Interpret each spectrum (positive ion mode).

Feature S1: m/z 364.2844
60.045	60
62.982	68
74.097	186
81.070	52	C6H9+
90.055	56
95.086	115	C7H11+
107.086	43	C8H11+
109.101	76	C8H13+
121.101	54
135.117	84
137.132	44	C10H17+
191.179	999	C14H23+
192.183	185
217.161	45
243.211	58	C18H27+
269.226	132	C20H29+
287.236	185	C20H31O+
305.247	103	C20H33O2+
-> Likely formula C22H34O3 ([M+NH4]+, ion C22H38NO3+). It comes off at 9.5 min.

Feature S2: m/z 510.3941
74.097	574	C4H12N+
81.070	321	C6H9+
89.060	489
95.086	779	C7H11+
107.086	471	C8H11+
109.101	746	C8H13+
119.086	502	C9H11+
121.101	417
123.117	542	C9H15+
133.101	482
135.117	677
161.132	343	C12H17+
175.148	999	C13H19+
187.148	332	C14H19+
193.159	942	C13H21O+
213.163	343	C16H21+
419.330	949	C30H43O+
420.334	364
-> The ion is C33H52NO3+. Another ion of the same compound would help confirm this. It comes off at 9.5 min.

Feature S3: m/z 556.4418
57.071	52	C4H9+
74.097	426
87.045	38
89.060	999	C4H9O2+
90.063	42
133.086	488
134.089	38
177.112	123	C8H17O4+
371.227	33
-> The ion is C28H62NO9+. Class: Organooxygen compounds. It comes off at 9.5 min.

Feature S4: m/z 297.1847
57.071	118	C4H9+
81.070	117	C6H9+
95.086	141	C7H11+
145.101	136	C11H13+
155.085	154	C12H11+
169.101	184	C13H13+
195.117	625	C15H15+
196.121	114
197.132	717	C15H17+
209.132	350	C16H17+
211.148	432	C16H19+
241.122	216	C16H17O2+
243.138	697	C16H19O2+
251.179	427	C19H23+
253.195	999	C19H25+
254.198	182
257.153	241	C17H21O2+
297.185	279	C20H25O2+ precursor
-> The ion is C20H25O2+. It comes off at 9.5 min.

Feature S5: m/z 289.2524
69.070	56	C5H9+
81.070	89	C6H9+
83.086	32
93.070	42	C7H9+
95.086	173	C7H11+
107.086	86	C8H11+
109.101	133	C8H13+
121.101	96
123.117	47	C9H15+
135.117	146
137.133	45	C10H17+
147.117	32
149.132	90	C11H17+
163.148	49	C12H19+
191.179	999	C14H23+
192.183	169
289.253	37	C20H33O+ precursor
-> The ion is C20H33O+. It comes off at 9.5 min.

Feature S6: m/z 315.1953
69.070	207	C5H9+
81.070	196	C6H9+
95.086	268	C7H11+
107.086	218	C8H11+
109.101	233	C8H13+
121.101	245
133.101	201
147.080	284	C10H11O+
149.096	453	C10H13O+
171.080	182	C12H11O+
187.112	999	C13H15O+
213.127	184	C15H17O+
227.143	308	C16H19O+
269.190	505	C19H25O+
271.205	276
273.148	330	C17H21O3+
297.184	670	C20H25O2+
315.195	636	C20H27O3+ precursor
-> Likely formula C20H26O3 ([M+H]+, ion C20H27O3+). It comes off at 9.5 min.
Chance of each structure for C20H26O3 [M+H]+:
  CC(C)c1ccc2c(c1)C(=O)CC1C(C)(C(=O)O)CCCC21C: 44%
  CC(C)c1ccc2c(c1)C(=O)CC1(C)C(C(=O)O)CCCC21C: 7%
  12-Oxograndiflorenic acid, C=C1CC23CCC4C(C)(C(=O)O)CCCC4(C)C2=CC(=O)C1C3: 7%
  CC(C)c1cc2c(cc1O)C1(C)CCCC3(C)C(=O)OC(C2)C31: 6%
  CC(C)c1ccc2c(c1)CC(=O)C1C(C)(C(=O)O)CCCC21C: 5%
  not listed: 31%

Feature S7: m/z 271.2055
69.071	120	C5H9+
81.070	171	C6H9+
95.086	174	C7H11+
109.101	175	C8H13+
119.086	116	C9H11+
133.101	101
145.101	103	C11H13+
147.117	134	C11H15+
159.080	339	C11H11O+
159.117	133	C12H15+
173.096	114	C12H13O+
173.133	103	C13H17+
175.112	114	C12H15O+
215.143	999	C15H19O+
215.177	134
216.146	191
229.159	245	C16H21O+
271.205	490	C19H27O+ precursor
-> The ion is C19H27O+. It comes off at 9.5 min.
Chance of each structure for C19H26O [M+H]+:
  CC1=CC2CC(C)C3CCC(C)c4coc(c43)C2(C)C1: 9%
  CC=Cc1cc(CC=C(C)C)c(O)c(CC=C(C)C)c1 (in silico): 5%
  not listed: 86%

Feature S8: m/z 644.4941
57.071	302	C4H9+
69.071	41	C5H9+
71.086	216	C5H11+
73.065	77	C4H9O+
74.097	468
85.102	137	C6H13+
87.045	73	C4H7O2+
89.060	999	C4H9O2+
90.064	41
95.086	54	C7H11+
107.086	57	C8H11+
109.102	56	C8H13+
121.101	47
133.086	392
173.133	40	C13H17+
177.112	95	C8H17O4+
187.112	68	C13H15O+
315.195	41	C20H27O3+
-> The ion is C32H70NO11+. It comes off at 9.5 min.

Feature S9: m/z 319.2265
71.050	800	C4H7O+
81.070	217	C6H9+
93.034	193	C6H5O+
95.086	435	C7H11+
109.102	275	C8H13+
111.044	248	C6H7O2+
149.133	212	C11H17+
163.148	220	C12H19+
181.086	239	C10H13O3+
187.148	304	C14H19+
191.179	377	C14H23+
215.143	519	C15H19O+
231.174	528	C16H23O+
233.154	999	C15H21O2+
234.157	187
249.185	192	C16H25O2+
301.216	454	C20H29O2+
319.227	448	C20H31O3+ precursor
-> The ion is C20H31O3+. It comes off at 9.6 min.

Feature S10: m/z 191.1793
55.055	95	C4H7+
57.070	75	C4H9+
67.055	75	C5H7+
69.070	289	C5H9+
81.070	108	C6H9+
83.086	167	C6H11+
93.070	241	C7H9+
95.086	569	C7H11+
105.070	64	C8H9+
107.086	356	C8H11+
109.101	488	C8H13+
121.101	479
123.117	62	C9H15+
135.044	77
135.117	726
147.117	116	C11H15+
149.132	379	C11H17+
191.179	999	C14H23+ precursor
-> The ion is C14H23+. It comes off at 9.6 min.

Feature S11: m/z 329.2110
58.066	71
91.055	192	C7H7+
109.102	53	C8H13+
159.080	44	C11H11O+
173.096	45	C12H13O+
187.112	999	C13H15O+
188.115	148
199.112	38
201.128	41	C14H17O+
203.106	34
205.084	32
240.268	79
269.190	59	C19H25O+
329.210	69	C21H29O3+ precursor
-> Likely formula C21H28O3 ([M+H]+, ion C21H29O3+). Class: Prenol lipids. It comes off at 9.6 min.
Chance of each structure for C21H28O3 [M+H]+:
  methyl 7-oxodehydroabietate, COC(=O)C1(C)CCCC2(C)c3ccc(C(C)C)cc3C(=O)CC12: 17%
  COC(=O)C1(C)CCCC2(C)c3cc(O)c(C(C)C)cc3C=CC12: 5%
  not listed: 78%

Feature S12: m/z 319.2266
69.070	78	C5H9+
81.070	110	C6H9+
83.086	50	C6H11+
95.086	232	C7H11+
107.086	89	C8H11+
109.101	176	C8H13+
119.086	53	C9H11+
121.101	137
123.044	58	C7H7O2+
123.117	73	C9H15+
133.101	41
135.117	152
137.132	67	C10H17+
147.117	43	C11H15+
149.132	75	C11H17+
191.179	999	C14H23+
192.183	150
319.226	47	C20H31O3+ precursor
-> The ion is C20H31O3+. It comes off at 9.6 min.

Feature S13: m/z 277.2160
57.071	306	C4H9+
67.055	387	C5H7+
69.070	465	C5H9+
81.070	831	C6H9+
93.070	495	C7H9+
95.086	999	C7H11+
107.086	476	C8H11+
109.102	693	C8H13+
111.081	357	C7H11O+
113.060	518	C6H9O2+
121.101	551
127.076	280	C7H11O2+
135.117	382
139.075	481	C8H11O2+
149.023	639
149.132	399	C11H17+
191.179	807	C14H23+
277.216	417	C18H29O2+ precursor
-> The ion is C18H29O2+. Class: Fatty Acyls. It comes off at 9.7 min.

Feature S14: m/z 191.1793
55.055	83	C4H7+
67.055	66	C5H7+
69.070	282	C5H9+
79.055	68	C6H7+
81.070	128	C6H9+
83.086	183	C6H11+
93.070	230	C7H9+
95.086	563	C7H11+
107.086	411	C8H11+
109.101	544	C8H13+
121.101	569
123.117	66	C9H15+
135.044	73
135.117	766
136.121	86
147.117	79	C11H15+
149.132	359	C11H17+
191.179	999	C14H23+ precursor
-> The ion is C14H23+. It comes off at 9.7 min.

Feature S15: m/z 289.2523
55.055	31
69.071	34
81.070	59	C6H9+
95.086	149	C7H11+
107.086	56	C8H11+
109.101	99	C8H13+
121.101	87
135.117	137
137.133	31
149.133	70	C11H17+
191.179	999	C14H23+
192.183	172
-> The ion is C20H33O+. It comes off at 9.7 min.

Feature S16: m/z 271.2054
69.070	157	C5H9+
81.070	287	C6H9+
95.086	382	C7H11+
107.086	205	C8H11+
109.101	999	C8H13+
119.086	190	C9H11+
121.101	179
133.101	198
145.101	179	C11H13+
147.117	166	C11H15+
159.117	215	C12H15+
173.132	162	C13H17+
187.148	175	C14H19+
189.127	348	C13H17O+
201.164	227	C15H21+
215.144	207	C15H19O+
215.179	416	C16H23+
271.205	824	C19H27O+ precursor
-> The ion is C19H27O+. It comes off at 9.7 min.

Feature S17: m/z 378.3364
57.071	115	C4H9+
71.086	38
74.097	999
75.100	48
89.060	127
133.086	34
-> The ion is C24H44NO2+. It comes off at 9.7 min.

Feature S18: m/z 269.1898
69.070	66	C5H9+
95.086	68	C7H11+
97.065	54	C6H9O+
109.101	57	C8H13+
111.081	147	C7H11O+
159.117	82	C12H15+
171.117	53	C13H15+
175.112	54	C12H15O+
185.132	52	C14H17+
187.112	91	C13H15O+
197.132	93	C15H17+
199.112	86	C14H15O+
199.147	55	C15H19+
211.148	61	C16H19+
213.127	214	C15H17O+
227.143	81	C16H19O+
241.195	52	C18H25+
269.190	999	C19H25O+ precursor
-> The ion is C19H25O+. It comes off at 9.7 min.

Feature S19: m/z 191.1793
55.055	101	C4H7+
67.055	151	C5H7+
69.070	501	C5H9+
79.055	129	C6H7+
81.070	210	C6H9+
83.086	257	C6H11+
93.070	464	C7H9+
95.086	998	C7H11+
97.101	100	C7H13+
107.086	632	C8H11+
109.101	854	C8H13+
121.101	781
122.104	82
123.117	99	C9H15+
135.117	999
136.120	122
149.132	507	C11H17+
191.179	950	C14H23+ precursor
-> The ion is C14H23+. It comes off at 9.8 min.

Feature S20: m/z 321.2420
69.070	32
81.070	45	C6H9+
95.086	139	C7H11+
107.086	50	C8H11+
109.101	97	C8H13+
121.101	78
123.117	37
135.117	115
137.133	37
149.132	57	C11H17+
191.179	999	C14H23+
192.183	164
-> The ion is C20H33O3+. It comes off at 9.8 min.

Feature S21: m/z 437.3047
69.071	200	C5H9+
74.097	275
81.070	269	C6H9+
89.060	236
93.070	202	C7H9+
95.086	346	C7H11+
107.086	315	C8H11+
109.101	356	C8H13+
121.101	260
123.117	204	C9H15+
133.101	365
135.117	249
147.117	190	C11H15+
159.117	195	C12H15+
173.133	189	C13H17+
187.112	999	C13H15O+
269.189	239	C19H25O+
383.294	197	C26H39O2+
-> The ion is C29H41O3+. It comes off at 9.8 min.

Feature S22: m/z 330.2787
60.045	372	C2H6NO+
69.071	223	C5H9+
81.070	389	C6H9+
95.086	524	C7H11+
107.086	452	C8H11+
109.101	490	C8H13+
121.101	401
123.117	383	C9H15+
133.101	272
135.117	321
147.117	327	C11H15+
149.132	495	C11H17+
161.132	312	C12H17+
163.148	743	C12H19+
175.148	474	C13H19+
271.241	999	C20H31+
272.245	240
330.280	975	C22H36NO+ precursor
-> The ion is C22H36NO+. It comes off at 9.8 min.

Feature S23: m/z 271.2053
81.070	385	C6H9+
93.070	312	C7H9+
95.086	544	C7H11+
107.086	492	C8H11+
109.101	639	C8H13+
119.086	322	C9H11+
121.101	309
133.101	302
135.117	274
147.117	374	C11H15+
159.117	360	C12H15+
163.112	496	C11H15O+
173.132	321	C13H17+
191.143	459	C13H19O+
203.143	999	C14H19O+
215.179	291	C16H23+
255.210	338
271.205	974	C19H27O+ precursor
-> The ion is C19H27O+. It comes off at 9.8 min.

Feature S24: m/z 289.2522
55.055	35
69.070	48	C5H9+
81.070	85	C6H9+
83.086	34
95.086	179	C7H11+
99.044	64
107.086	71	C8H11+
109.101	128	C8H13+
121.101	103
123.117	50	C9H15+
135.117	144
137.133	52	C10H17+
149.132	79	C11H17+
191.179	999	C14H23+
192.183	174
215.179	35
217.158	51	C15H21O+
273.221	129	C19H29O+
-> The ion is C20H33O+. It comes off at 9.9 min.

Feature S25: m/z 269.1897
81.070	744	C6H9+
95.086	119	C7H11+
107.086	88	C8H11+
109.101	75	C8H13+
131.086	262	C10H11+
133.101	133
147.080	366	C10H11O+
147.117	90	C11H15+
167.086	77	C13H11+
173.132	65	C13H17+
181.101	67	C14H13+
183.117	617	C14H15+
184.120	102
185.133	71	C14H17+
209.132	267	C16H17+
225.164	177	C17H21+
227.143	288	C16H19O+
269.190	999	C19H25O+ precursor
-> The ion is C19H25O+. It comes off at 9.9 min.

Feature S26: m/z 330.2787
60.045	604	C2H6NO+
69.071	425	C5H9+
81.070	911	C6H9+
93.070	389	C7H9+
95.086	990	C7H11+
107.086	625	C8H11+
109.101	999	C8H13+
119.086	403	C9H11+
121.101	724
123.117	568	C9H15+
133.101	414
135.117	530
147.080	488	C10H11O+
147.117	375	C11H15+
149.096	535	C10H13O+
149.132	709	C11H17+
191.179	517	C14H23+
271.242	582	C20H31+
-> The ion is C22H36NO+. It comes off at 9.9 min.

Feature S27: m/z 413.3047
69.070	357	C5H9+
81.070	699	C6H9+
93.070	452	C7H9+
95.086	704	C7H11+
105.070	293	C8H9+
107.086	435	C8H11+
109.101	578	C8H13+
119.086	348	C9H11+
121.101	726
123.117	559	C9H15+
133.101	558
135.117	512
147.117	390	C11H15+
159.117	320	C12H15+
173.132	572	C13H17+
187.112	517	C13H15O+
227.179	302	C17H23+
413.307	999	C27H41O3+ precursor
-> The ion is C27H41O3+. Class: Steroids and steroid derivatives. It comes off at 9.9 min.

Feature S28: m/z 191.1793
55.055	75	C4H7+
67.055	84	C5H7+
69.070	297	C5H9+
79.055	68	C6H7+
81.070	179	C6H9+
83.086	158	C6H11+
93.070	280	C7H9+
95.086	613	C7H11+
97.101	73	C7H13+
107.086	385	C8H11+
109.101	557	C8H13+
121.101	541
123.117	107	C9H15+
135.117	765
136.120	82
147.117	143	C11H15+
149.132	379	C11H17+
191.179	999	C14H23+ precursor
-> The ion is C14H23+. It comes off at 9.9 min.

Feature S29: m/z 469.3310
69.071	456	C5H9+
74.097	920
81.070	815	C6H9+
93.070	644	C7H9+
95.086	931	C7H11+
105.070	401	C8H9+
107.086	865	C8H11+
109.101	999	C8H13+
119.086	571	C9H11+
121.101	968
123.117	605	C9H15+
133.101	954
135.117	974
147.117	634	C11H15+
149.096	452	C10H13O+
159.117	484	C12H15+
161.132	452	C12H17+
173.132	528	C13H17+
-> The ion is C30H45O4+. Class: Prenol lipids. It comes off at 9.9 min.

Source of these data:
Source given for the study: environmental samples
Mass spectrometer: Q Exactive HF
Preparation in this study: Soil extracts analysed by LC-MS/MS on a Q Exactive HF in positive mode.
Method: positive mode LC-MS/MS, Q Exactive HF
Material: forest soil
Setting: forest
Project: Tuebingen Forest Soil Meta-Metabolome
Tags: Soil, Meta-Metabolome
Accession: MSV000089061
